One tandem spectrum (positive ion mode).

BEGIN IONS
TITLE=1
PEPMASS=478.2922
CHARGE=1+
478.2916 64 C23H45NO7P+ precursor
460.2803 22 C23H43NO6P+ loss of H2O
338.2762 21
337.2744 100 C21H37O3+ loss of C2H8NO4P
306.2743 20
263.2372 16 C18H31O+
245.2303 16
216.0628 12 C5H15NO6P+
99.0780 11
95.0826 13
END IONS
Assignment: LPE 18:2, C23H44NO7P, [M+H]+; lysophosphatidylethanolamine by its class-specific fragments. Double-bond position and branching are not determined. Retention time: 5.8 min.

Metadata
Organism: Homo sapiens
Mass spectrometer: maXis
Preparation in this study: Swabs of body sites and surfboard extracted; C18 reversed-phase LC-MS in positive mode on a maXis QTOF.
Sample: method: C18 reversed phase, positive mode, maXis; material: skin swab: Mouth
Data set: Surferbiome Ireland
Keywords: surfer, american gut
